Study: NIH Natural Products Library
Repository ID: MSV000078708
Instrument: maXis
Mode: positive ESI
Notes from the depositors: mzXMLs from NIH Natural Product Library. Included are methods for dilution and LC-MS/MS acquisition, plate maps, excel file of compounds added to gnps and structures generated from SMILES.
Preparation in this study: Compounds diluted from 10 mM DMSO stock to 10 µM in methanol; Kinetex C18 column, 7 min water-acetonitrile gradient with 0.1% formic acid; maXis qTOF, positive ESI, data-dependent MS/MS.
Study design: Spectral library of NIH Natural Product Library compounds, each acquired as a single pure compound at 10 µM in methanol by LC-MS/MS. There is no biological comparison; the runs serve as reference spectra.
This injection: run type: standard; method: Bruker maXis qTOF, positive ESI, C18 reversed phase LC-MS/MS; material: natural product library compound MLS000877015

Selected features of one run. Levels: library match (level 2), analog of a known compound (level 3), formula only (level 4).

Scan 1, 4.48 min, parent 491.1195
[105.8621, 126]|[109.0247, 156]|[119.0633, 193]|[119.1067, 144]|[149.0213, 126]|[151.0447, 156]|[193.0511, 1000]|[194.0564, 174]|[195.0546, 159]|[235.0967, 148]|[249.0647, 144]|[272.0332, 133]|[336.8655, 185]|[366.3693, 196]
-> [M+H]+ of C23H23ClN2O8: COc1cc(OC)c(NC(=O)C2CCC(=O)N2C2OC(=O)c3c2ccc(OC)c3OC)cc1Cl. Class: Carboxylic acids and derivatives.
Assigned peaks: 272.0332 = C11H11ClNO5+ | 235.0967 = C13H15O4+ | 149.0213 = C3H5N2O5+ | 119.1067 = C6H15O2+ | 119.0633 = C6H12Cl+
Possible structures for C23H23ClN2O8 [M+H]+ (probability): 1.00 COc1cc(OC)c(NC(=O)C2CCC(=O)N2C2OC(=O)c3c2ccc(OC)c3OC)cc1Cl | 0.00 something else

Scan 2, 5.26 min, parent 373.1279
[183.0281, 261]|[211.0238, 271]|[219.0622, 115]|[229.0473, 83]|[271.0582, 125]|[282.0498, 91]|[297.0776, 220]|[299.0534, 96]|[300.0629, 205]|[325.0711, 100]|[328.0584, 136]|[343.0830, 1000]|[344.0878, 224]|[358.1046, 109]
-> Likely formula C20H20O7 ([M+H]+, ion C20H21O7+).
Assigned peaks: 343.0830 = C18H15O7+ | 325.0711 = C18H13O6+ | 299.0534 = C16H11O6+ | 297.0776 = C17H13O5+ | 271.0582 = C15H11O5+ | 211.0238 = C9H7O6+ | 183.0281 = C8H7O5+

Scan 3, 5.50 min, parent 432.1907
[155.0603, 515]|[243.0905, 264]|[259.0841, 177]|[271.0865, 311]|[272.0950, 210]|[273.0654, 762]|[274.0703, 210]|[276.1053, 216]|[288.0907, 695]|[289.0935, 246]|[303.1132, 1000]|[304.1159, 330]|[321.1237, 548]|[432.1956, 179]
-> C25H25N3O4, [M+H]+: COc1ccc(OC)c(-c2nc(C(=O)NCC3CCCO3)cc3c2[nH]c2ccccc23)c1 or an isomer (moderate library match).
Assigned peaks: 432.1956 = precursor | 321.1237 = C19H17N2O3+ | 303.1132 = C19H15N2O2+ | 276.1053 = C18H14NO2+ | 273.0654 = C17H9N2O2+ | 271.0865 = C18H11N2O+ | 243.0905 = C17H11N2+ | 155.0603 = C10H7N2+

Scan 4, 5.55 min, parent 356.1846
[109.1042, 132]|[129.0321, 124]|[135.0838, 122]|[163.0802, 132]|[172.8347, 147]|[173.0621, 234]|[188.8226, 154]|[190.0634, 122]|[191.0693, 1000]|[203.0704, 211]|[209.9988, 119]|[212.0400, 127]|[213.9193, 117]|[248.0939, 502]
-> The ion is C21H26NO4+.
Assigned peaks: 248.0939 = C13H14NO4+ | 203.0704 = C12H11O3+ | 191.0693 = C11H11O3+ | 173.0621 = C11H9O2+ | 129.0321 = C9H5O+

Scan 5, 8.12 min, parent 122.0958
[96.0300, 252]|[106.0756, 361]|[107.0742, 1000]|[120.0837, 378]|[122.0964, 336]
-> Likely formula C8H11N ([M+H]+, ion C8H12N+).
Possible structures for C8H11N [M+H]+ (probability): 0.43 N,N-Dimethylaniline, CN(C)c1ccccc1 | 0.13 2,4,6-Trimethylpyridine, Cc1cc(C)nc(C)c1 | 0.05 1-ethenyl-3-methyl-2H-pyridine, C=CN1C=CC=C(C)C1 | 0.39 something else

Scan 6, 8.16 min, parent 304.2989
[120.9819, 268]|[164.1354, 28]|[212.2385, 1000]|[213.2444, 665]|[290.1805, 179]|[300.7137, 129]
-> [M]+ of C21H38N: Benzododecinium, CCCCCCCCCCCC[N+](C)(C)Cc1ccccc1, or an isomer much like it.
Assigned peaks: 212.2385 = C14H30N+
Possible structures for C21H38N [M]+ (probability): 0.94 Benzododecinium, CCCCCCCCCCCC[N+](C)(C)Cc1ccccc1 | 0.06 something else

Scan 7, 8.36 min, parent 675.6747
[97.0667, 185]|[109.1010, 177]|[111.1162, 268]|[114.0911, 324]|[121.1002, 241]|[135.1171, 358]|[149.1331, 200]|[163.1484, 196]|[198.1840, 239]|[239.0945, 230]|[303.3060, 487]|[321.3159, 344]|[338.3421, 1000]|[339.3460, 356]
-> The ion is C44H87N2O2+. Class: Fatty Acyls.
Assigned peaks: 338.3421 = C22H44NO+ | 321.3159 = C22H41O+ | 303.3060 = C22H39+ | 198.1840 = C12H24NO+ | 163.1484 = C12H19+ | 149.1331 = C11H17+ | 135.1171 = C10H15+ | 121.1002 = C9H13+ | 114.0911 = C6H12NO+ | 111.1162 = C8H15+ | 109.1010 = C8H13+ | 97.0667 = C6H9O+

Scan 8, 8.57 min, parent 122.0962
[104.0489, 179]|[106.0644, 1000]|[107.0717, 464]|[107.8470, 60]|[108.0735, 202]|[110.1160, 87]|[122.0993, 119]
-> Likely formula C8H11N ([M+H]+, ion C8H12N+).
Assigned peaks: 106.0644 = C7H8N+
Possible structures for C8H11N [M+H]+ (probability): 0.13 2,4,6-Trimethylpyridine, Cc1cc(C)nc(C)c1 | 0.06 N,N-Dimethylaniline, CN(C)c1ccccc1 | 0.81 something else

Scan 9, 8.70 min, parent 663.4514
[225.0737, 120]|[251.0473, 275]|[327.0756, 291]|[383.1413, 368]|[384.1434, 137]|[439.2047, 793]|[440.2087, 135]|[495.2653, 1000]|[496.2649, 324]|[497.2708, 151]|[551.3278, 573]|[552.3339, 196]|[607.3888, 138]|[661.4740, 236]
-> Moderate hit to Tris(2,4-di-tert-butylphenyl)phosphate, CC(C)(C)c1ccc(OP(=O)(Oc2ccc(C(C)(C)C)cc2C(C)(C)C)Oc2ccc(C(C)(C)C)cc2C(C)(C)C)c(C(C)(C)C)c1; C42H63O4P as [M+H]+. The formula is firmer than the structure. Belongs to Organic phosphoric acids and derivatives.
Assigned peaks: 607.3888 = C38H56O4P+ | 551.3278 = C34H48O4P+ | 495.2653 = C30H40O4P+ | 439.2047 = C26H32O4P+ | 383.1413 = C22H24O4P+ | 327.0756 = C18H16O4P+

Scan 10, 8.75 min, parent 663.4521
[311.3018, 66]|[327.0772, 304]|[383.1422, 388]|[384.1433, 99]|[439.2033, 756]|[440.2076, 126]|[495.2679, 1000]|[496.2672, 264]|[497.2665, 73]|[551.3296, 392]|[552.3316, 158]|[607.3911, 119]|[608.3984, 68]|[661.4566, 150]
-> Tentative: Tris(2,4-di-tert-butylphenyl)phosphate (C42H63O4P, [M+H]+), CC(C)(C)c1ccc(OP(=O)(Oc2ccc(C(C)(C)C)cc2C(C)(C)C)Oc2ccc(C(C)(C)C)cc2C(C)(C)C)c(C(C)(C)C)c1, or a close isomer.
Assigned peaks: 607.3911 = C38H56O4P+ | 551.3296 = C34H48O4P+ | 495.2679 = C30H40O4P+ | 439.2033 = C26H32O4P+ | 383.1422 = C22H24O4P+ | 327.0772 = C18H16O4P+
